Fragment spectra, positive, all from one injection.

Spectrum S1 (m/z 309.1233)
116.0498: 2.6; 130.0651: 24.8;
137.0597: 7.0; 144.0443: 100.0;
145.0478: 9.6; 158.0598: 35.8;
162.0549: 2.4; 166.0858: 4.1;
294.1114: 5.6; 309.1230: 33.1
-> Peaks explained: 158.0598 C10H8NO+, 144.0443 C9H6NO+, 137.0597 C8H9O2+, 130.0651 C9H8N+. Likely formula C18H16N2O3 ([M+H]+, ion C18H17N2O3+). Eluted at 5.3 min.

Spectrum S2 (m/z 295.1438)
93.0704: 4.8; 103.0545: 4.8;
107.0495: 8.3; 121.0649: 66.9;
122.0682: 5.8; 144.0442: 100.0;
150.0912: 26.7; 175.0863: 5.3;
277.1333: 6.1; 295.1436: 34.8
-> Fragment formulas: 144.0442 C9H6NO+, 121.0649 C8H9O+. The ion is C18H19N2O2+. Likely class: Indoles and derivatives. Eluted at 5.4 min.

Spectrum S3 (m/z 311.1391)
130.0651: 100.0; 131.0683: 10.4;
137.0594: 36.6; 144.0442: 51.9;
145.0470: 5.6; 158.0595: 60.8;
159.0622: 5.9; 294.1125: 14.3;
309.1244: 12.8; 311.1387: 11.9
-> Main product ions: 158.0595 C10H8NO+, 130.0651 C9H8N+. Likely formula C18H18N2O3 ([M+H]+, ion C18H19N2O3+). Eluted at 5.7 min.
Chance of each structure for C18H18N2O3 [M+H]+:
O=C(CNCCc1ccc(O)c(O)c1)c1c[nH]c2ccccc12 (in silico), p=5%
N-[2-(3,4-dihydroxyphenyl)ethyl]-2-(1H-indol-3-yl)acetamide, O=C(Cc1c[nH]c2ccccc12)NCCc1ccc(O)c(O)c1 (in silico), p=5%
other, p=90%

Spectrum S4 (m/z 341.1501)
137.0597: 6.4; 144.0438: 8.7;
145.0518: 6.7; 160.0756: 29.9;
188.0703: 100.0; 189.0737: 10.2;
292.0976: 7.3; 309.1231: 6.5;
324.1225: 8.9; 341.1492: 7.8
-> Assigned ions: 324.1225 C19H18NO4+, 309.1231 C18H17N2O3+, 292.0976 C18H14NO3+, 188.0703 C11H10NO2+, 160.0756 C10H10NO+, 144.0438 C9H6NO+. Likely formula C19H20N2O4 ([M+H]+, ion C19H21N2O4+). Eluted at 5.7 min.

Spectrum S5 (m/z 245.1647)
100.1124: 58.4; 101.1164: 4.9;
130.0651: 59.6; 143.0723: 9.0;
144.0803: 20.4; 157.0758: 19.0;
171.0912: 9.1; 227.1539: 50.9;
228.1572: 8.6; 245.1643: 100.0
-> Assigned ions: 227.1539 C15H19N2+, 144.0803 C10H10N+, 130.0651 C9H8N+, 100.1124 C6H14N+. Likely formula C15H20N2O ([M+H]+, ion C15H21N2O+). Eluted at 5.9 min.
Chance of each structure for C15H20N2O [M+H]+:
1-(1H-indol-3-yl)-2-(3-methylbutylamino)ethanone, CC(C)CCNCC(=O)c1c[nH]c2ccccc12, p=50%
1-(1H-indol-3-yl)-2-(pentylamino)ethanone, CCCCCNCC(=O)c1c[nH]c2ccccc12, p=19%
other, p=31%

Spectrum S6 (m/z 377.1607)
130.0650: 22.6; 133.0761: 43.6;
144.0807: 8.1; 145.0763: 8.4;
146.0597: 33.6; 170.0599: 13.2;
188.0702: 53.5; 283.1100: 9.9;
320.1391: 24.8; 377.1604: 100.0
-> Fragments: 320.1391 C19H18N3O2+, 188.0702 C11H10NO2+, 146.0597 C9H8NO+, 133.0761 C8H9N2+. Likely formula C21H20N4O3 ([M+H]+, ion C21H21N4O3+). Eluted at 5.9 min.

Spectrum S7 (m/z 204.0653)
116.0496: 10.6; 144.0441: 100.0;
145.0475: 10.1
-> Fragment formulas: 144.0441 C9H6NO+, 116.0496 C8H6N+. The ion is C11H10NO3+. Eluted at 6.3 min.

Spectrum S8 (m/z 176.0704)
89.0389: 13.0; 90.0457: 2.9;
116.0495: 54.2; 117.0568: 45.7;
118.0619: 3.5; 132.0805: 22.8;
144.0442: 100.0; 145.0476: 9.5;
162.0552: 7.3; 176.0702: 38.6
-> Fragment formulas: 144.0442 C9H6NO+, 132.0805 C9H10N+, 116.0495 C8H6N+. Likely formula C10H9NO2 ([M+H]+, ion C10H10NO2+). Likely class: Indoles and derivatives. Eluted at 6.6 min.

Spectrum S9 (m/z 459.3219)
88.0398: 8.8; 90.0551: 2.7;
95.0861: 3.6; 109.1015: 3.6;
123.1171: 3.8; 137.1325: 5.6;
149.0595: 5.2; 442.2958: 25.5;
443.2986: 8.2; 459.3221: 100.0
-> Assigned ions: 442.2958 C27H40NO4+, 88.0398 C3H6NO2+. The ion is C27H43N2O4+. Eluted at 7.0 min.

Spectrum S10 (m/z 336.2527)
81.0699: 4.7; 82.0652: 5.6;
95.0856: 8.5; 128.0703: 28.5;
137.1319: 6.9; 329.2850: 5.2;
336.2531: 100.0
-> The ion is C20H34NO3+. Eluted at 7.0 min.

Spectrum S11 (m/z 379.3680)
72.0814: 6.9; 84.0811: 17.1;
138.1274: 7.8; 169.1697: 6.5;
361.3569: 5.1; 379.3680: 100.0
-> Assigned ions: 138.1274 C9H16N+, 84.0811 C5H10N+. Likely formula C24H46N2O ([M+H]+, ion C24H47N2O+). Eluted at 7.2 min.

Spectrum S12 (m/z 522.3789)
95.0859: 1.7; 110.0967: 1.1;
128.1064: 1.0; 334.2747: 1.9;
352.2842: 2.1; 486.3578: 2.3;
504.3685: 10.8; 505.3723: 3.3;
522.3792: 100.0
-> Main product ions: 504.3685 C30H50NO5+, 486.3578 C30H48NO4+. Likely formula C30H51NO6 ([M+H]+, ion C30H52NO6+). Eluted at 7.4 min.

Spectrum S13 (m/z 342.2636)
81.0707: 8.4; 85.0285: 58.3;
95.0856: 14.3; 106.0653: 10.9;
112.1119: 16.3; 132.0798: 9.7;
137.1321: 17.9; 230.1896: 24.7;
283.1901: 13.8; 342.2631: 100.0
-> The ion is C19H36NO4+. Likely class: Fatty Acyls. Eluted at 7.8 min.

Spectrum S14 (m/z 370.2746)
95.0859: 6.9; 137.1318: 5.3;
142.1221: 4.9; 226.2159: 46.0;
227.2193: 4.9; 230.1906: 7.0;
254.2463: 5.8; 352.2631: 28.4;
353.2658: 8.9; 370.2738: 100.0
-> Assigned ions: 352.2631 C24H34NO+, 254.2463 C16H32NO+, 230.1906 C16H24N+, 226.2159 C14H28NO+, 142.1221 C8H16NO+, 95.0859 C7H11+. Level 4: C24H36NO2+. Eluted at 8.3 min.

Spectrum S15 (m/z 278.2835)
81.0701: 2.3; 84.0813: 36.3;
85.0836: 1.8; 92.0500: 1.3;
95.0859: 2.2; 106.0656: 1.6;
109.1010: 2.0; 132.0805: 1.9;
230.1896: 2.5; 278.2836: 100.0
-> Fragment formulas: 109.1010 C8H13+, 95.0859 C7H11+, 84.0813 C5H10N+, 81.0701 C6H9+. The ion is C19H36N+. Eluted at 8.4 min.
Chance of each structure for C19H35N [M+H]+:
Perhexiline, C1CCC(C(CC2CCCCN2)C2CCCCC2)CC1, p=17%
C=CCCCCCCCC1CCC2CCCCC(C)N12, p=8%
277D 2,5-Pyrrolidine trans, C=CCCCCCCCC1CCC(CCCCC=C)N1, p=5%
other, p=70%

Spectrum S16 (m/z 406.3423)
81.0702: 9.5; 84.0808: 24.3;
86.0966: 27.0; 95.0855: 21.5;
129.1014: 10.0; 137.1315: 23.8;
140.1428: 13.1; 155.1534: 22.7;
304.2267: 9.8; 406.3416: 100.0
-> Assigned ions: 155.1534 C9H19N2+, 140.1428 C9H18N+, 129.1014 C6H13N2O+, 95.0855 C7H11+, 86.0966 C5H12N+, 84.0808 C5H10N+. Likely formula C24H43N3O2 ([M+H]+, ion C24H44N3O2+). Eluted at 8.6 min.

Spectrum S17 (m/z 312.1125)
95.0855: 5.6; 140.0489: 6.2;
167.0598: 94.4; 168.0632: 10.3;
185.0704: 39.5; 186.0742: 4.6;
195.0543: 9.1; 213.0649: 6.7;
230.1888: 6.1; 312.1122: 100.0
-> Fragments: 185.0704 C11H9N2O+, 167.0598 C11H7N2+. Likely formula C20H13N3O ([M+H]+, ion C20H14N3O+). Eluted at 8.6 min.
Chance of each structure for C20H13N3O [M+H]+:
(1H-Indol-3-yl)(9H-pyrido[3,4-b]indol-1-yl)methanone, O=C(c1c[nH]c2ccccc12)c1nccc2c1[nH]c1ccccc12, p=50%
Marinoquinoline F, O=C(c1c[nH]c2ccccc12)c1nc2ccccc2c2cc[nH]c12, p=12%
other, p=38%

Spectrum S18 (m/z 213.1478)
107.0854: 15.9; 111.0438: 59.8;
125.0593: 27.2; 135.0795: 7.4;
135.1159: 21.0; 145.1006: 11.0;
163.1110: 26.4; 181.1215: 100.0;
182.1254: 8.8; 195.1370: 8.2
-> Main product ions: 181.1215 C11H17O2+, 111.0438 C6H7O2+. The ion is C12H21O3+. Eluted at 8.7 min.

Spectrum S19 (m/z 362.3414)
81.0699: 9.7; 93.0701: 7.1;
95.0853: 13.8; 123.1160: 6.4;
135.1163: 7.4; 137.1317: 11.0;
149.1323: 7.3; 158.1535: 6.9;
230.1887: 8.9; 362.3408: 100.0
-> Main product ions: 149.1323 C11H17+, 95.0853 C7H11+, 81.0699 C6H9+. Likely formula C24H43NO ([M+H]+, ion C24H44NO+). Likely class: Prenol lipids. Eluted at 8.7 min.

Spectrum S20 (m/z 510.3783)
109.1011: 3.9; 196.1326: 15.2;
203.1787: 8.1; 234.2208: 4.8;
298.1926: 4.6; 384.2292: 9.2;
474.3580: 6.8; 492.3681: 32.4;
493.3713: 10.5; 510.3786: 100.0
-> Fragment formulas: 492.3681 C29H50NO5+, 203.1787 C15H23+, 196.1326 C11H18NO2+. The ion is C29H52NO6+. Eluted at 8.7 min.

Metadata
Organism: Tethya (sponge)
Study design: Marine sponges of many genera from several tropical locations were profiled by LC-MS/MS to study bromotyrosine alkaloids and their link to the microbiome. The design is observational, comparing sponge genera, with technical replicate injections per specimen.
This injection: setting: Solomon Islands; material: frozen sponge tissue; method: C18 reversed phase, positive ESI, Bruker ImpactII Qq-TOF; extract: dichloromethane-methanol (1:1)
Study: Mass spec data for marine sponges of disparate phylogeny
